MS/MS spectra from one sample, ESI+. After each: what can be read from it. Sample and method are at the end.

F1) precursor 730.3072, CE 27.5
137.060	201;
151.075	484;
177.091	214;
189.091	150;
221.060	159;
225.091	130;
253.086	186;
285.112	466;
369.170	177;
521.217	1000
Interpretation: C37H48NO14+; most likely C37H44O14 as [M+NH4]+. No structure assigned. Likely class: 2-arylbenzofuran flavonoids. Estimated probability 0.98.
Assigned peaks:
137.060 C8H9O2+
151.075 C9H11O2+
177.091 C11H13O2+
189.091 C12H13O2+
221.060 C15H9O2+
225.091 C15H13O2+
253.086 C16H13O3+
285.112 C17H17O4+
369.170 C22H25O5+
521.217 C30H33O8+

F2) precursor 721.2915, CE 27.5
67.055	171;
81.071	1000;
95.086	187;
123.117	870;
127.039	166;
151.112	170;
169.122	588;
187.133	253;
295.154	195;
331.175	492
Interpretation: C32H49O18+; most likely C32H48O18 as [M+H]+. No structure assigned. Estimated probability 0.94.
Assigned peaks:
67.055 C5H7+
81.071 C6H9+
95.086 C7H11+
123.117 C9H15+
127.039 C6H7O3+
151.112 C10H15O+
169.122 C10H17O2+
187.133 C10H19O3+
295.154 C16H23O5+
331.175 C16H27O7+

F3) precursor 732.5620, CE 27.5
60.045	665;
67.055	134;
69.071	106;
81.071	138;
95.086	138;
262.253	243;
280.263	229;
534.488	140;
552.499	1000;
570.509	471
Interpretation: C40H78NO10+; most likely C40H77NO10 as [M+H]+. No structure assigned. Likely class: Sphingolipids. Estimated probability 0.97.
Assigned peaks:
60.045 C2H6NO+
67.055 C5H7+
69.071 C5H9+
81.071 C6H9+
95.086 C7H11+
262.253 C18H32N+
280.263 C18H34NO+
534.488 C34H64NO3+
552.499 C34H66NO4+
570.509 C34H68NO5+

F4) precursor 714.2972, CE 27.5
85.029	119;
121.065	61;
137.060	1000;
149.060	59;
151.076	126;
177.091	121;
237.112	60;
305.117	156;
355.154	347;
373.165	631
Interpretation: C33H48NO16+; most likely C33H44O16 as [M+NH4]+. No structure assigned. Estimated probability 0.99.
Assigned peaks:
85.029 C4H5O2+
121.065 C8H9O+
137.060 C8H9O2+
149.060 C9H9O2+
151.076 C9H11O2+
177.091 C11H13O2+
237.112 C13H17O4+
305.117 C20H17O3+
355.154 C21H23O5+
373.165 C21H25O6+
Ranked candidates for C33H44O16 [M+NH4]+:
Arctigenin 4'-O-beta-gentiobioside, COc1ccc(CC2COC(=O)C2Cc2ccc(OC3OC(COC4OC(CO)C(O)C(O)C4O)C(O)C(O)C3O)c(OC)c2)cc1OC, p=0.47
not listed, p=0.53

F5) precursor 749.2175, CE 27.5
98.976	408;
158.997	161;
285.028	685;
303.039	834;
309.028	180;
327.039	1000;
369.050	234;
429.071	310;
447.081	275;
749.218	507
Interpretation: No annotation.

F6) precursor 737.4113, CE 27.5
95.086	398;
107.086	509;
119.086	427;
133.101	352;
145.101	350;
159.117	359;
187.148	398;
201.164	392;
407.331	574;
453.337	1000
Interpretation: C39H61O13+; most likely C39H60O13 as [M+H]+. No structure assigned. Estimated probability 0.93.
Assigned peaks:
95.086 C7H11+
107.086 C8H11+
119.086 C9H11+
133.101 C10H13+
145.101 C11H13+
159.117 C12H15+
187.148 C14H19+
201.164 C15H21+
407.331 C29H43O+
453.337 C30H45O3+

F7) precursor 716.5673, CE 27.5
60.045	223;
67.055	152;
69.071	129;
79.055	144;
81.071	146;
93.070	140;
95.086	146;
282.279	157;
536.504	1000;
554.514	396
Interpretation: The ion is C40H78NO9+. Likely class: Sphingolipids. Estimated probability 0.99.
Assigned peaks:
60.045 C2H6NO+
67.055 C5H7+
69.071 C5H9+
79.055 C6H7+
81.071 C6H9+
93.070 C7H9+
95.086 C7H11+
282.279 C18H36NO+
536.504 C34H66NO3+
554.514 C34H68NO4+

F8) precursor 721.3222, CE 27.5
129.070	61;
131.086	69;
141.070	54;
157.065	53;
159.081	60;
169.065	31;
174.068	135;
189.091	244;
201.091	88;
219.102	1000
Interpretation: The ion is C40H49O12+. Estimated probability 1.00.
Assigned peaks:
129.070 C10H9+
131.086 C10H11+
141.070 C11H9+
157.065 C11H9O+
159.081 C11H11O+
174.068 C11H10O2+•
189.091 C12H13O2+
201.091 C13H13O2+
219.102 C13H15O3+
Ranked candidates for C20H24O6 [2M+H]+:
Isolariciresinol, COc1cc(C2c3cc(O)c(OC)cc3CC(CO)C2CO)ccc1O, p=0.30
not listed, p=0.70

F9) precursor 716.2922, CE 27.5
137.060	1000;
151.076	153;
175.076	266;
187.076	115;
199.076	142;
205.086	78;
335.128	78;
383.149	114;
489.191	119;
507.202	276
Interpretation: C36H46NO14+; most likely C36H42O14 as [M+NH4]+. No structure assigned. Estimated probability 0.97.
Assigned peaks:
137.060 C8H9O2+
151.076 C9H11O2+
175.076 C11H11O2+
187.076 C12H11O2+
199.076 C13H11O2+
205.086 C12H13O3+
335.128 C21H19O4+
383.149 C22H23O6+
489.191 C29H29O7+
507.202 C29H31O8+

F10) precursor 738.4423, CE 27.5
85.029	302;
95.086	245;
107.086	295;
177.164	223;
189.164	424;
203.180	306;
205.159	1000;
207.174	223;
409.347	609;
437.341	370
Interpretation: C39H64NO12+; most likely C39H60O12 as [M+NH4]+. No structure assigned. Likely class: Prenol lipids. Estimated probability 0.98.
Assigned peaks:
85.029 C4H5O2+
95.086 C7H11+
107.086 C8H11+
177.164 C13H21+
189.164 C14H21+
203.180 C15H23+
205.159 C14H21O+
207.174 C14H23O+
409.347 C29H45O+
437.341 C30H45O2+

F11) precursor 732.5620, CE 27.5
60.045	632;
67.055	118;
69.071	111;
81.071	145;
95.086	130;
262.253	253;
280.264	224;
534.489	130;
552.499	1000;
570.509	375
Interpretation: C40H78NO10+; most likely C40H77NO10 as [M+H]+. No structure assigned. Likely class: Sphingolipids. Estimated probability 0.97.
Assigned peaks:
60.045 C2H6NO+
67.055 C5H7+
69.071 C5H9+
81.071 C6H9+
95.086 C7H11+
262.253 C18H32N+
280.264 C18H34NO+
534.489 C34H64NO3+
552.499 C34H66NO4+
570.509 C34H68NO5+

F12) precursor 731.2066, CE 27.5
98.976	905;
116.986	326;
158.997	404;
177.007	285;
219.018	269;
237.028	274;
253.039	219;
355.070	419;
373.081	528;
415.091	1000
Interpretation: Unknown.

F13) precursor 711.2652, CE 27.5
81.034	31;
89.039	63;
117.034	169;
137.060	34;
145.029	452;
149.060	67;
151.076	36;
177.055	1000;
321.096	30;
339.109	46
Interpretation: The ion is C37H43O14+. Estimated probability 0.98.
Assigned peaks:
89.039 C7H5+
117.034 C8H5O+
145.029 C9H5O2+
149.060 C9H9O2+
177.055 C10H9O3+
339.109 C16H19O8+

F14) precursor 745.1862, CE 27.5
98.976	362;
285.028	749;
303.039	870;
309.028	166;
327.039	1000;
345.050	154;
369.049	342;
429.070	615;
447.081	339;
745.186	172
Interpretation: Not annotated.

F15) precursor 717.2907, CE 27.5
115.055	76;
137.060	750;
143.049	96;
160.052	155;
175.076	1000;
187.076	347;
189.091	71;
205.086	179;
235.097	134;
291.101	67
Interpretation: The ion is C40H45O12+. Estimated probability 0.99.
Assigned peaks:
115.055 C9H7+
137.060 C8H9O2+
143.049 C10H7O+
160.052 C10H8O2+•
175.076 C11H11O2+
187.076 C12H11O2+
189.091 C12H13O2+
205.086 C12H13O3+
235.097 C13H15O4+
291.101 C19H15O3+
Ranked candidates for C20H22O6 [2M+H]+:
pinoresinol, COc1cc(C2OCC3C(c4ccc(O)c(OC)c4)OCC23)ccc1O, p=0.30
COc1ccc(C2OCC3C(c4ccc(OC)c(O)c4)OCC23)cc1O, p=0.04
not listed, p=0.66

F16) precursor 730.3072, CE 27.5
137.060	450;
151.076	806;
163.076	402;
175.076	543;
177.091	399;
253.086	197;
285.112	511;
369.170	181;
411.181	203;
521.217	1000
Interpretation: C37H48NO14+; most likely C37H44O14 as [M+NH4]+. No structure assigned. Likely class: 2-arylbenzofuran flavonoids. Estimated probability 0.97.
Assigned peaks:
137.060 C8H9O2+
151.076 C9H11O2+
163.076 C10H11O2+
175.076 C11H11O2+
177.091 C11H13O2+
253.086 C16H13O3+
285.112 C17H17O4+
369.170 C22H25O5+
411.181 C24H27O6+
521.217 C30H33O8+

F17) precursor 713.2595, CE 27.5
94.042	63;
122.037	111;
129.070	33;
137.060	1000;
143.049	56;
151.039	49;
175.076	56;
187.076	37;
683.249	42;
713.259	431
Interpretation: The ion is C40H41O12+. Estimated probability 0.99.
Assigned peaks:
122.037 C7H6O2+•
137.060 C8H9O2+
143.049 C10H7O+
151.039 C8H7O3+
175.076 C11H11O2+
683.249 C39H39O11+ (CH2O lost)
713.259 precursor

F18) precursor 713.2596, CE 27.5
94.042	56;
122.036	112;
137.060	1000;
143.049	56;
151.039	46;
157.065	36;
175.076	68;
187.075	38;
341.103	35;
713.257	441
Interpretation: The ion is C40H41O12+. Estimated probability 0.99.
Assigned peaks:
122.036 C7H6O2+•
137.060 C8H9O2+
143.049 C10H7O+
151.039 C8H7O3+
175.076 C11H11O2+
713.257 precursor

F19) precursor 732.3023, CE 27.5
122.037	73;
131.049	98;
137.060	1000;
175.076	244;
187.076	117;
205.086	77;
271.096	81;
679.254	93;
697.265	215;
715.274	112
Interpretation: C40H46NO12+; most likely C40H42O12 as [M+NH4]+. No structure assigned. Estimated probability 0.96.
Assigned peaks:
131.049 C9H7O+
137.060 C8H9O2+
175.076 C11H11O2+
187.076 C12H11O2+
205.086 C12H13O3+
271.096 C16H15O4+
679.254 C40H39O10+ (2 H2O + NH3 lost)
697.265 C40H41O11+ (H2O + NH3 lost)
715.274 C40H43O12+ (NH3 lost)

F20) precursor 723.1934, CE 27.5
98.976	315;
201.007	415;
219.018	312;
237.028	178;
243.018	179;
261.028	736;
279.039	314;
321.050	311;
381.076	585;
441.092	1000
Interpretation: Not annotated.

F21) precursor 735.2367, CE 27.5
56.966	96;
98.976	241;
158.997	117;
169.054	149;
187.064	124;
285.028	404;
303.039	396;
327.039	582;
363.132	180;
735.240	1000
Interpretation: Unassigned.

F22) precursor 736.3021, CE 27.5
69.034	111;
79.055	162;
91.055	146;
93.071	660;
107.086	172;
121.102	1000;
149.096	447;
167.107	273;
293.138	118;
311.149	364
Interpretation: C32H50NO18+; most likely C32H46O18 as [M+NH4]+. No structure assigned. Estimated probability 0.98.
Assigned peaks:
69.034 C4H5O+
79.055 C6H7+
91.055 C7H7+
93.071 C7H9+
107.086 C8H11+
121.102 C9H13+
149.096 C10H13O+
167.107 C10H15O2+
293.138 C16H21O5+
311.149 C16H23O6+

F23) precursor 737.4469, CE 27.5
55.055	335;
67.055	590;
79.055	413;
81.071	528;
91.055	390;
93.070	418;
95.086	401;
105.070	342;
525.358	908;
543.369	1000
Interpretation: The ion is C40H65O12+. Estimated probability 0.95.
Assigned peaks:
55.055 C4H7+
67.055 C5H7+
79.055 C6H7+
81.071 C6H9+
91.055 C7H7+
93.070 C7H9+
95.086 C7H11+
105.070 C8H9+
525.358 C33H49O5+
543.369 C33H51O6+

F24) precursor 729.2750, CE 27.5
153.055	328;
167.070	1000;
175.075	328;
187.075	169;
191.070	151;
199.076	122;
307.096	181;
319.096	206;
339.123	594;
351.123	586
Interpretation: The ion is C37H45O15+. Estimated probability 0.93.
Assigned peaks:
153.055 C8H9O3+
167.070 C9H11O3+
175.075 C11H11O2+
187.075 C12H11O2+
191.070 C11H11O3+
199.076 C13H11O2+
307.096 C19H15O4+
319.096 C20H15O4+
339.123 C20H19O5+
351.123 C21H19O5+

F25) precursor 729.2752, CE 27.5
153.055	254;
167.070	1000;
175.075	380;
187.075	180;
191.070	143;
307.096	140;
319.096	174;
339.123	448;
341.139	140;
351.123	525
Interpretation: The ion is C37H45O15+. Estimated probability 0.93.
Assigned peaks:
153.055 C8H9O3+
167.070 C9H11O3+
175.075 C11H11O2+
187.075 C12H11O2+
191.070 C11H11O3+
307.096 C19H15O4+
319.096 C20H15O4+
339.123 C20H19O5+
341.139 C20H21O5+
351.123 C21H19O5+

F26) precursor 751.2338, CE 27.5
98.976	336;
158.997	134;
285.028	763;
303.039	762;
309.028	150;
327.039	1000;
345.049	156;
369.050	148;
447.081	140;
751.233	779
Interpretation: No confident match or formula.

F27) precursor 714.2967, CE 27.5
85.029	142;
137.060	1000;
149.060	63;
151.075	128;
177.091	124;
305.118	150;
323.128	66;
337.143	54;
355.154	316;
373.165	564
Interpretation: C33H48NO16+; most likely C33H44O16 as [M+NH4]+. No structure assigned. Likely class: Lignan glycosides. Estimated probability 0.98.
Assigned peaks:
85.029 C4H5O2+
137.060 C8H9O2+
149.060 C9H9O2+
151.075 C9H11O2+
177.091 C11H13O2+
305.118 C20H17O3+
323.128 C20H19O4+
337.143 C21H21O4+
355.154 C21H23O5+
373.165 C21H25O6+
Ranked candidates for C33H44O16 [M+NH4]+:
Arctigenin 4'-O-beta-gentiobioside, COc1ccc(CC2COC(=O)C2Cc2ccc(OC3OC(COC4OC(CO)C(O)C(O)C4O)C(O)C(O)C3O)c(OC)c2)cc1OC, p=0.47
not listed, p=0.53

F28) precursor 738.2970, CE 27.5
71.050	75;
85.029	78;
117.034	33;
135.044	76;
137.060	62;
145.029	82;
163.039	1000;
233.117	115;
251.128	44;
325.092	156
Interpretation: C35H48NO16+; most likely C35H44O16 as [M+NH4]+. No structure assigned. Estimated probability 0.91.
Assigned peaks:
71.050 C4H7O+
85.029 C4H5O2+
135.044 C8H7O2+
137.060 C8H9O2+
145.029 C9H5O2+
163.039 C9H7O3+
233.117 C14H17O3+
251.128 C14H19O4+
325.092 C15H17O8+

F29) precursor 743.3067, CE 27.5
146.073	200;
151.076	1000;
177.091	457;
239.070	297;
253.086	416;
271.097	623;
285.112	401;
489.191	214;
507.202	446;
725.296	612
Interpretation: C42H47O12+; most likely C42H46O12 as [M+H]+. No structure assigned. Estimated probability 0.95.
Assigned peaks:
146.073 C10H10O+•
151.076 C9H11O2+
177.091 C11H13O2+
239.070 C15H11O3+
253.086 C16H13O3+
271.097 C16H15O4+
285.112 C17H17O4+
489.191 C29H29O7+
507.202 C29H31O8+
725.296 C42H45O11+ (H2O lost)
Ranked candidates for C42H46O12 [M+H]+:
diarctigenin, COc1ccc(CC2COC(=O)C2Cc2cc(OC)c(O)c(-c3cc(CC4C(=O)OCC4Cc4ccc(OC)c(OC)c4)cc(OC)c3O)c2)cc1OC, p=0.44
not listed, p=0.56

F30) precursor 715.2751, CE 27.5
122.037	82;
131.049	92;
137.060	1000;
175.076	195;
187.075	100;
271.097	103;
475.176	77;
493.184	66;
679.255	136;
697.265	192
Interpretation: C40H43O12+; most likely C40H42O12 as [M+H]+. No structure assigned. Likely class: Furanoid lignans. Estimated probability 0.94.
Assigned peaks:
131.049 C9H7O+
137.060 C8H9O2+
175.076 C11H11O2+
187.075 C12H11O2+
271.097 C16H15O4+
475.176 C28H27O7+
679.255 C40H39O10+ (2 H2O lost)
697.265 C40H41O11+ (H2O lost)

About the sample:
Organism listed for the study: Forsythia viridissima
Instrument: Q Exactive
Dataset: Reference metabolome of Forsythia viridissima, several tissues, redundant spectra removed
